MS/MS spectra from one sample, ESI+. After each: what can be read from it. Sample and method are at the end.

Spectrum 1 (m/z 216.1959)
163.1481 100 C12H19+ (loss of 2 H2O + NH3)
83.0857 52 C6H11+ (loss of C6H15NO2)
181.1587 46 C12H21O+ (loss of H2O + NH3)
97.1012 43 C7H13+ (loss of C5H13NO2)
107.0855 35 C8H11+ (loss of C4H15NO2)
81.0700 34 C6H9+ (loss of C6H17NO2)
121.1012 30 C9H13+ (loss of C3H13NO2)
198.1852 23 C12H24NO+ (loss of H2O)
95.0855 23 C7H11+ (loss of C5H15NO2)
111.0804 18 C7H11O+ (loss of C5H15NO)
97.0648 18 C6H9O+ (loss of C6H17NO)
125.0961 16
93.0699 15 C7H9+ (loss of C5H17NO2)
216.1958 11 C12H26NO2+ precursor
109.1012 10 C8H13+ (loss of C4H13NO2)
135.1168 10 C10H15+ (loss of C2H11NO2)
123.1168 9 C9H15+ (loss of C3H11NO2)
100.0757 9 C5H10NO+ (loss of C7H16O)
Assignment: Composition C12H26NO2+; not identified further. Estimated probability 1.00. Elutes at 6.8 min.

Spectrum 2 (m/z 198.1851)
91.0543 100 C7H7+ (loss of C5H17NO)
163.1481 88 C12H19+ (loss of H2O + NH3)
198.1852 80 C12H24NO+ precursor
83.0856 76 C6H11+ (loss of C6H13NO)
181.1590 45 C12H21O+ (loss of NH3)
97.1011 44 C7H13+ (loss of C5H11NO)
111.0803 31 C7H11O+ (loss of C5H13N)
107.0856 28 C8H11+ (loss of C4H13NO)
81.0700 26 C6H9+ (loss of C6H15NO)
100.0757 25 C5H10NO+ (loss of C7H14)
121.1013 21 C9H13+ (loss of C3H11NO)
97.0649 21 C6H9O+ (loss of C6H15N)
95.0856 20 C7H11+ (loss of C5H13NO)
114.0914 19 C6H12NO+ (loss of C6H12)
115.9641 19
125.0963 16 C8H13O+ (loss of C4H11N)
126.9555 15
144.9661 14
Assignment: Composition C12H24NO+; not identified further. Estimated probability 1.00. Elutes at 6.8 min.

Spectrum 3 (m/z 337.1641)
337.1628 100 C18H25O6+ precursor
259.1331 25 C16H19O3+ (loss of C2H6O3)
319.1540 25 C18H23O5+ (loss of H2O)
273.1488 23 C17H21O3+ (loss of CH2O2 + H2O)
291.1595 21 C17H23O4+ (loss of CH2O2)
245.1165 19 C15H17O3+ (loss of C3H8O3)
231.1378 18 C15H19O2+ (loss of C3H6O4)
287.1277 16 C17H19O4+ (loss of CH6O2)
217.1224 16 C14H17O2+ (loss of C4H8O4)
277.1432 16 C16H21O4+ (loss of C2H4O2)
305.1379 15 C17H21O5+ (loss of CH4O)
199.1120 14 C14H15O+ (loss of C4H10O5)
231.1013 12 C14H15O3+ (loss of C4H10O3)
213.1276 12 C15H17O+ (loss of C3H8O5)
203.1062 11 C13H15O2+ (loss of C5H10O4)
245.0810 11
263.1278 11 C15H19O4+ (loss of C3H6O2)
301.1435 11 C18H21O4+ (loss of 2 H2O)
Assignment: C18H25O6+; most likely C18H24O6 as [M+H]+. No structure assigned. Estimated probability 0.87. Elutes at 6.9 min.

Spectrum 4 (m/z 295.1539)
295.1531 100 C16H23O5+ precursor
217.1220 70 C14H17O2+ (loss of C2H6O3)
263.1280 61 C15H19O4+ (loss of CH4O)
235.1324 59 C14H19O3+ (loss of C2H4O2)
277.1436 53 C16H21O4+ (loss of H2O)
203.1068 48 C13H15O2+ (loss of C3H8O3)
249.1489 45 C15H21O3+ (loss of CH2O2)
175.1116 44 C12H15O+ (loss of C4H8O4)
217.0867 41 C13H13O3+ (loss of C3H10O2)
189.1277 40 C13H17O+ (loss of C3H6O4)
221.1162 33
235.0974 30 C13H15O4+ (loss of C3H8O)
245.1173 29 C15H17O3+ (loss of CH6O2)
175.0761 28 C11H11O2+ (loss of C5H12O3)
231.1381 28 C15H19O2+ (loss of CH2O2 + H2O)
161.0964 28 C11H13O+ (loss of C5H10O4)
171.1167 27 C13H15+ (loss of C3H8O5)
189.0915 26 C12H13O2+ (loss of C4H10O3)
Assignment: C16H23O5+; most likely C16H22O5 as [M+H]+. No structure assigned. Estimated probability 0.86. Elutes at 7.0 min.

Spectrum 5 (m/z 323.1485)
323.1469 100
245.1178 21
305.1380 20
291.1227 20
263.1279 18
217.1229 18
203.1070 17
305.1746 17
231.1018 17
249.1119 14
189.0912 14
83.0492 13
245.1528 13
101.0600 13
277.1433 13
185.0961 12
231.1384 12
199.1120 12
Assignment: No confident match or formula. Elutes at 7.1 min.

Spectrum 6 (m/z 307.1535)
307.1525 100 C17H23O5+ precursor
247.1334 24 C15H19O3+ (loss of C2H4O2)
229.1218 23 C15H17O2+ (loss of C2H6O3)
289.1430 22 C17H21O4+ (loss of H2O)
261.1487 17 C16H21O3+ (loss of CH2O2)
187.1116 16 C13H15O+ (loss of C4H8O4)
229.0864 16 C14H13O3+ (loss of C3H10O2)
215.1072 15 C14H15O2+ (loss of C3H8O3)
159.1165 14 C12H15+ (loss of C5H8O5)
275.1259 14
247.0964 13 C14H15O4+ (loss of C3H8O)
289.1797 13
201.1277 12 C14H17O+ (loss of C3H6O4)
275.0915 11
219.1378 11 C14H19O2+ (loss of C3H4O3)
145.1013 11 C11H13+ (loss of C6H10O5)
173.0959 10 C12H13O+ (loss of C5H10O4)
161.0962 10 C11H13O+ (loss of C6H10O4)
Assignment: Composition C17H23O5+; not identified further. Estimated probability 0.99. Elutes at 7.2 min.

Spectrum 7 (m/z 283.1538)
283.1530 100 C15H23O5+ precursor
251.1277 93 C14H19O4+ (loss of CH4O)
233.1173 77 C14H17O3+ (loss of CH6O2)
205.1224 55 C13H17O2+ (loss of C2H6O3)
223.1329 32 C13H19O3+ (loss of C2H4O2)
265.1432 29 C15H21O4+ (loss of H2O)
163.1116 26 C11H15O+ (loss of C4H8O4)
191.1072 25 C12H15O2+ (loss of C3H8O3)
219.1376 19 C14H19O2+ (loss of CH2O2 + H2O)
119.0856 18 C9H11+ (loss of C6H12O5)
159.1169 17 C12H15+ (loss of C3H8O5)
237.1490 17 C14H21O3+ (loss of CH2O2)
177.1274 17 C12H17O+ (loss of C3H6O4)
163.0757 16 C10H11O2+ (loss of C5H12O3)
177.0912 14 C11H13O2+ (loss of C4H10O3)
135.0806 14 C9H11O+ (loss of C6H12O4)
247.1323 13 C15H19O3+ (loss of 2 H2O)
191.0701 13
Assignment: C15H23O5+; most likely C15H22O5 as [M+H]+. No structure assigned. Estimated probability 0.88. Elutes at 7.2 min.

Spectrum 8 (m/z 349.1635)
349.1627 100 C19H25O6+ precursor
289.1436 10 C17H21O4+ (loss of C2H4O2)
331.1534 10 C19H23O5+ (loss of H2O)
271.1328 9 C17H19O3+ (loss of C2H6O3)
331.1909 9
317.1385 9 C18H21O5+ (loss of CH4O)
229.1224 8 C15H17O2+ (loss of C4H8O4)
243.1380 8 C16H19O2+ (loss of C3H6O4)
285.1482 8 C18H21O3+ (loss of CH2O2 + H2O)
299.1285 7 C18H19O4+ (loss of CH6O2)
303.1590 7 C18H23O4+ (loss of CH2O2)
257.1177 7 C16H17O3+ (loss of C3H8O3)
211.1118 7 C15H15O+ (loss of C4H10O5)
289.1085 6
313.1441 6 C19H21O4+ (loss of 2 H2O)
119.0857 5 C9H11+
225.1282 5 C16H17O+ (loss of C3H8O5)
145.1012 5 C11H13+
Assignment: Composition C19H25O6+; not identified further. Estimated probability 1.00. Elutes at 7.3 min.

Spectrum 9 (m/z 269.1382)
195.1015 100 C11H15O3+ (loss of C3H6O2)
237.1120 58 C13H17O4+ (loss of CH4O)
149.0959 38 C10H13O+ (loss of C4H8O4)
209.1168 35 C12H17O3+ (loss of C2H4O2)
177.0909 31 C11H13O2+ (loss of C3H8O3)
167.1068 27 C10H15O2+ (loss of C4H6O3)
191.1071 26 C12H15O2+ (loss of C2H6O3)
107.0855 21 C8H11+ (loss of C6H10O5)
269.1401 21 C14H21O5+ precursor
163.1117 17 C11H15O+ (loss of C3H6O4)
135.0800 15 C9H11O+ (loss of C5H10O4)
121.1010 15 C9H13+ (loss of C5H8O5)
131.0854 14 C10H11+ (loss of C4H10O5)
205.0860 13 C12H13O3+ (loss of C2H8O2)
191.0700 12 C11H11O3+ (loss of C3H10O2)
159.0805 11 C11H11O+ (loss of C3H10O4)
145.1010 11 C11H13+ (loss of C3H8O5)
223.1331 10 C13H19O3+ (loss of CH2O2)
Assignment: C14H21O5+; most likely C14H20O5 as [M+H]+. No structure assigned. Estimated probability 0.94. Elutes at 7.3 min.

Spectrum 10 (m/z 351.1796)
351.1789 100 C19H27O6+ precursor
333.1694 37 C19H25O5+ (loss of H2O)
273.1485 33 C17H21O3+ (loss of C2H6O3)
227.1435 27 C16H19O+ (loss of C3H8O5)
287.1637 25 C18H23O3+ (loss of CH2O2 + H2O)
319.1541 25 C18H23O5+ (loss of CH4O)
255.1376 25 C17H19O2+ (loss of C2H8O4)
217.1225 22 C14H17O2+ (loss of C5H10O4)
301.1442 22 C18H21O4+ (loss of CH6O2)
291.1595 22 C17H23O4+ (loss of C2H4O2)
173.0966 22 C12H13O+ (loss of C7H14O5)
157.1012 20 C12H13+ (loss of C7H14O6)
319.1169 20
171.1169 20 C13H15+ (loss of C6H12O6)
277.1430 19 C16H21O4+ (loss of C3H6O2)
333.1324 19
241.1225 19 C16H17O2+ (loss of C3H10O4)
119.0854 18 C9H11+
Assignment: C19H27O6+; most likely C19H26O6 as [M+H]+. No structure assigned. Estimated probability 0.86. Elutes at 7.4 min.

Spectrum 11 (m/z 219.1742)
219.1743 100 C15H23O+ precursor
203.1431 18 C14H19O+ (loss of CH4)
100.0757 14
159.1167 2 C12H15+ (loss of C3H8O)
133.1012 2 C10H13+ (loss of C5H10O)
119.0856 1 C9H11+ (loss of C6H12O)
121.1014 1 C9H13+ (loss of C6H10O)
161.0962 1 C11H13O+ (loss of C4H10)
173.1325 1 C13H17+ (loss of C2H6O)
131.0855 1 C10H11+ (loss of C5H12O)
145.1010 1 C11H13+ (loss of C4H10O)
201.1275 1
105.0699 1 C8H9+ (loss of C7H14O)
201.0911 1
159.0804 1
161.1322 1 C12H17+ (loss of C3H6O)
147.1167 1 C11H15+ (loss of C4H8O)
173.0963 1
Assignment: Composition C15H23O+; not identified further. Estimated probability 0.95. Elutes at 7.4 min.

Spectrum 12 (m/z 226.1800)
226.1801 100 C13H24NO2+ precursor
180.1746 77 C12H22N+ (loss of CH2O2)
163.1480 35 C12H19+ (loss of CH5NO2)
81.0700 26 C6H9+ (loss of C7H15NO2)
83.0856 25 C6H11+ (loss of C7H13NO2)
95.0855 23 C7H11+ (loss of C6H13NO2)
107.0855 20 C8H11+ (loss of C5H13NO2)
121.1011 17 C9H13+ (loss of C4H11NO2)
97.1011 17 C7H13+ (loss of C6H11NO2)
181.1585 12 C12H21O+ (loss of CH3NO)
93.0698 12 C7H9+ (loss of C6H15NO2)
198.1850 10
173.1324 9 C13H17+ (loss of 2 H2O + NH3)
208.1694 9 C13H22NO+ (loss of H2O)
124.1120 9 C8H14N+ (loss of C5H10O2)
111.0804 8 C7H11O+ (loss of C6H13NO)
97.0648 7 C6H9O+ (loss of C7H15NO)
100.0756 6 C5H10NO+ (loss of C8H14O)
Assignment: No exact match. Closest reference: Brassylic acid, O=C(O)CCCCCCCCCCCC(=O)O ([M+H-H2O]+ 227.1642), shifted by -0.9840 (+HN -O). Ion formula C13H24NO2+. Likely change: O replaced by NH (such as acid to amide). The scaffold is a hypothesis. Elutes at 7.4 min.

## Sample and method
Source given for the study: environmental samples
Mass spectrometer: Q Exactive
Extract: solid phase extraction (PPL), methanol
Method: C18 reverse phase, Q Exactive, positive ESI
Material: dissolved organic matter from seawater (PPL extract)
Title: Lab ETNP 2017 and 2018
